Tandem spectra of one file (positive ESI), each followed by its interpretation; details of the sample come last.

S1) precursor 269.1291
strong (>30%): 254.1046 269.1282 [C16H17N2O2+ precursor]
medium (5-30%): 211.0902 225.1068 226.1100 239.0816 [C14H11N2O2+ (C2H6 lost)] 241.1376 255.1085
weak (<5%): 57.0706 69.0707 95.0863 181.0905 250.1806 253.1001
ID: Likely formula C16H16N2O2 ([M+H]+, ion C16H17N2O2+). RT 166 s.
Possible structures for C16H16N2O2 [M+H]+ (probability): C=C1C=C(C)c2cc3c(C)cc(O)nc3c(O)c2N1C 17% | CC1=CC(C)N2C(=O)C3=C4C(C)=CC(C)N4C(=O)C3=C12 8% | CC1=C(C)CC2=C(C1)C(=O)c1nc(C)c(C)nc1C2=O 8% | CC1(C)C(=O)Nc2cc3c4c([nH]c3cc21)C(=O)CCC4 (in silico) 3% | other 64%

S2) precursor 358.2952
strong (>30%): 85.0285 [C4H5O2+] 358.2949 [C20H40NO4+ precursor]
medium (5-30%): 60.0812 [C3H10N+] 299.2269
weak (<5%): 86.0326 95.0859
ID: Ion formula C20H40NO4+; adduct and structure open. Likely class: Fatty Acyls. RT 189 s.

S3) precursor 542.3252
strong (>30%): 184.0735 [C5H15NO4P+]
medium (5-30%): 86.0965 [C5H12N+] 104.1070 [C5H14NO+] 125.0000 [C2H6O4P+] 185.0771
weak (<5%): 60.0812
ID: lysophosphatidylcholine; LPC 20:5; C28H48NO7P; [M+H]+. RT 193 s.

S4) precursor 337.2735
strong (>30%): 67.0545 [C5H7+] 69.0701 [C5H9+] 81.0700 [C6H9+] 83.0856 [C6H11+] 95.0865 [C7H11+] 109.1013 [C8H13+] 337.2729 [C21H37O3+ precursor]
medium (5-30%): 55.0551 [C4H7+] 57.0340 [C3H5O+] 93.0709 [C7H9+] 97.1014 [C7H13+] 107.0867 [C8H11+] 189.0088 263.2405
ID: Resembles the [M+H-H2O]+ spectrum of MG 18:1 (m/z 339.2894); the precursor differs by -H2. (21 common, 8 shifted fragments) Ion formula C21H37O3+. The link is tentative. RT 283 s.

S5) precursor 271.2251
strong (>30%): 69.0701 [C5H9+] 71.0857 [C5H11+] 81.0699 [C6H9+] 83.0864 [C6H11+] 95.0856 [C7H11+] 97.1012 [C7H13+] 99.0804 [C6H11O+] 109.1024 [C8H13+] 121.1027 123.1185 217.1986 271.2271 [C16H31O3+ precursor]
medium (5-30%): 57.0707 [C4H9+] 255.2140
ID: Ion formula C16H31O3+; adduct and structure open. RT 232 s.

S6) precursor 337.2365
strong (>30%): 87.0451 [C4H7O2+] 101.0609 [C5H9O2+] 111.0454 [C6H7O2+] 171.1191 283.2095 301.2155 [C20H29O2+ (2 H2O lost)]
medium (5-30%): 67.0550 [C5H7+] 81.0705 [C6H9+] 93.0703 [C7H9+] 95.0860 [C7H11+] 117.0716 121.1018 [C9H13+] 157.1019 [C12H13+] 319.2299
ID: Ion formula C20H33O4+; adduct and structure open. RT 156 s.
Possible structures for C20H34O5 [M+H-H2O]+ (probability): 6-beta-Prostaglandin I1, CCCCCC(O)C=CC1C(O)CC2OC(CCCCC(=O)O)CC21 11% | CCCCCC(O)C=CC1CCC(O)C1CC(=O)CCCCC(=O)O (in silico) 11% | CCCCCCC=CC1C(O)CC(O)C1CC(=O)CCCCC(=O)O 6% | other 72%

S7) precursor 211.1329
strong (>30%): 95.0492 [C6H7O+] 123.1170 [C9H15+ (C3H4O3 lost)] 137.0964 [C9H13O+ (C3H6O2 lost)] 179.1068 [C11H15O2+ (CH4O lost)]
medium (5-30%): 69.0708 [C5H9+] 75.0449 [C3H7O2+] 81.0700 [C6H9+] 83.0864 [C6H11+] 95.0855 [C7H11+] 109.1013 [C8H13+] 124.1220 139.0757 [C8H11O2+ (C4H8O lost)] 151.1121 [C10H15O+ (C2H4O2 lost)] 180.1127
ID: Ion formula C12H19O3+; adduct and structure open. RT 147 s.

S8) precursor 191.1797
strong (>30%): 105.9630 107.9599 121.1013 [C9H13+ (C5H10 lost)] 135.1171 [C10H15+ (C4H8 lost)]
medium (5-30%): 69.0702 [C5H9+] 83.0856 [C6H11+] 93.0698 [C7H9+ (C7H14 lost)] 107.0855 [C8H11+ (C6H12 lost)] 119.0856 [C9H11+ (C5H12 lost)] 136.1220 149.1326 [C11H17+ (C3H6 lost)] 149.9529 167.9655 191.1796 [C14H23+ precursor]
ID: Ion formula C14H23+; adduct and structure open. RT 187 s.

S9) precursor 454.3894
strong (>30%): 85.0296 [C4H5O2+] 454.3889 [C27H52NO4+ precursor]
medium (5-30%): 60.0819 [C3H10N+]
weak (<5%): 86.0329 144.1044
ID: Ion formula C27H52NO4+; adduct and structure open. Likely class: Fatty Acyls. RT 269 s.

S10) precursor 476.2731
strong (>30%): 335.2575 [C21H35O3+]
medium (5-30%): 62.0604 [C2H8NO+] 67.0550 [C5H7+] 69.0707 [C5H9+] 81.0707 [C6H9+] 86.0971 [C5H12N+] 93.0698 [C7H9+] 95.0865 [C7H11+] 107.0865 [C8H11+] 119.0857 [C9H11+] 121.1025 [C9H13+] 135.1182 [C10H15+] 147.1184 336.2669 [C17H39NO3P+]
ID: Likely formula C23H42NO7P ([M+H]+, ion C23H43NO7P+). Likely class: Glycerophospholipids. RT 192 s.

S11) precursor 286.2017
strong (>30%): 85.0285 [C4H5O2+] 286.2009 [C15H28NO4+ precursor]
medium (5-30%): 60.0813 [C3H10N+] 152.0727 227.1305
weak (<5%): 125.0974 [C8H13O+] 269.1930
ID: Ion formula C15H28NO4+; adduct and structure open. Likely class: Fatty Acyls. RT 134 s.

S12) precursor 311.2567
strong (>30%): 311.2553 [C19H35O3+ precursor]
medium (5-30%): 57.0707 [C4H9+] 67.0549 [C5H7+] 69.0701 [C5H9+] 71.0863 [C5H11+] 81.0708 [C6H9+] 83.0856 [C6H11+] 95.0855 [C7H11+] 97.1022 [C7H13+] 109.1023 [C8H13+] 121.1029
weak (<5%): 55.0550 [C4H7+] 123.1181 [C9H15+] 135.1182 [C10H15+]
ID: Ion formula C19H35O3+; adduct and structure open. Likely class: Glycerolipids. RT 270 s.

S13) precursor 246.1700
strong (>30%): 109.1013 [C8H13+] 127.1119 [C8H15O+] 179.1069 [C11H15O2+ (CH9NO2 lost)] 197.1176 [C11H17O3+ (CH7NO lost)]
medium (5-30%): 88.0757 106.0864 123.1170 [C9H15+] 124.0871 137.0964 [C9H13O+] 155.1069 [C9H15O2+ (C3H9NO2 lost)] 173.1175 [C9H17O3+ (C3H7NO lost)] 198.1213 211.1331 [C12H19O3+ (H2O + NH3 lost)] 228.2324
ID: Likely formula C12H20O4 ([M+NH4]+, ion C12H24NO4+). Likely class: Keto acids and derivatives. RT 148 s.

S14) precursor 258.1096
strong (>30%): 104.1069 [C5H14NO+]
medium (5-30%): 86.0971 [C5H12N+] 98.9841 [H4O4P+] 105.1115 125.0013 [C2H6O4P+] 258.1099 [C8H21NO6P+ precursor]
weak (<5%): 184.0747 [C5H15NO4P+ (C3H6O2 lost)]
ID: [M]+, C8H21NO6P, C[N+](C)(C)CCOP(=O)(O)OCC(O)CO, Glycero-3-phosphocholine [level 2]. RT 46 s.

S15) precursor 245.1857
strong (>30%): 72.0811 [C4H10N+] 86.0966 [C5H12N+] 146.1179 [C7H16NO2+ (C5H9NO lost)]
medium (5-30%): 84.0814 [C5H10N+] 85.0291 124.0872 245.1891
weak (<5%): 73.0849 84.0454 [C4H6NO+] 110.0726 129.1033 [C6H13N2O+] 147.1227
ID: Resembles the [M+H]+ spectrum of Valylproline (CC(C)C(N)C(=O)N1CCCC1C(=O)O, m/z 215.1390); the precursor differs by +C2H6. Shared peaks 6, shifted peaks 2. So [M+H]+ of C12H24N2O3. The link is tentative. RT 113 s.

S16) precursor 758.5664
strong (>30%): 184.0736 [C5H15NO4P+]
medium (5-30%): 86.0965 [C5H12N+] 104.1070 [C5H14NO+] 185.0772
weak (<5%): 125.0000 [C2H6O4P+]
ID: Fragments are those of a phosphatidylcholine. Mass fits PC 34:2, C42H80NO8P, as [M+H]+. RT 198 s.

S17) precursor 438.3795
strong (>30%): 57.0703 [C4H9+] 71.0857 [C5H11+] 89.0597 133.0861 239.1483 [C10H23O6+]
medium (5-30%): 85.1013 [C6H13+] 87.0440 [C4H7O2+] 177.1147 421.3580
weak (<5%): 86.0970 99.1173 134.0909 140.0695 195.1245 [C8H19O5+]
ID: Likely formula C23H48O6 ([M+NH4]+, ion C23H52NO6+). Likely class: Organooxygen compounds. RT 278 s.
Possible structures for C23H48O6 [M+NH4]+ (probability): 2-[2-[2-[2-(2-tridecoxyethoxy)ethoxy]ethoxy]ethoxy]ethanol, CCCCCCCCCCCCCOCCOCCOCCOCCOCCO 30% | other 70%

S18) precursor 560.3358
strong (>30%): 104.1070 [C5H14NO+] 184.0736
medium (5-30%): 86.0965 [C5H12N+] 185.0770 542.3255 [C26H50NNaO7P+ (H2O lost)]
weak (<5%): 60.0812 124.9999
ID: Ion formula C26H52NNaO8P+; adduct and structure open. Likely class: Glycerophospholipids. Another ion of the same compound would help confirm this. RT 172 s.

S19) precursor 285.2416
strong (>30%): 57.0703 [C4H9+] 71.0857 [C5H11+] 95.0855 [C7H11+] 285.2419 [C17H33O3+ precursor]
medium (5-30%): 57.0339 [C3H5O+] 67.0545 [C5H7+] 69.0702 [C5H9+] 81.0700 [C6H9+] 83.0856 [C6H11+] 85.1012 [C6H13+] 97.1011 [C7H13+] 109.1013 [C8H13+] 123.1169 [C9H15+] 229.2160 [C14H29O2+ (C3H4O lost)]
ID: Ion formula probably C17H33O3+. RT 258 s.

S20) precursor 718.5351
strong (>30%): 184.0735 [C5H15NO4P+] 577.5189 [C37H69O4+]
medium (5-30%): 57.0703 [C4H9+] 67.0546 [C5H7+] 69.0701 [C5H9+] 71.0857 [C5H11+] 81.0700 [C6H9+] 83.0856 [C6H11+] 85.1013 [C6H13+] 86.0964 [C5H12N+] 95.0855 [C7H11+] 97.1011 [C7H13+] 109.1012 [C8H13+] 578.5219
ID: Ion formula C39H77NO8P+; adduct and structure open. Likely class: Glycerophospholipids. RT 270 s.

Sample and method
Organism: Mus musculus
Instrument: Q-Exactive
Preparation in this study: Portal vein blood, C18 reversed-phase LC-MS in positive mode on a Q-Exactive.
Medium: high-fat diet
Material: portal vein blood
Genotype: LDLR knockout
Latitude and longitude as deposited: 32.84 N, 117.26 W
Method: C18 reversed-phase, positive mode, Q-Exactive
Time: 6 weeks
Treatment: intermittent hypoxia (IHH)
Dataset: Mouse Blood Metabolites
MassIVE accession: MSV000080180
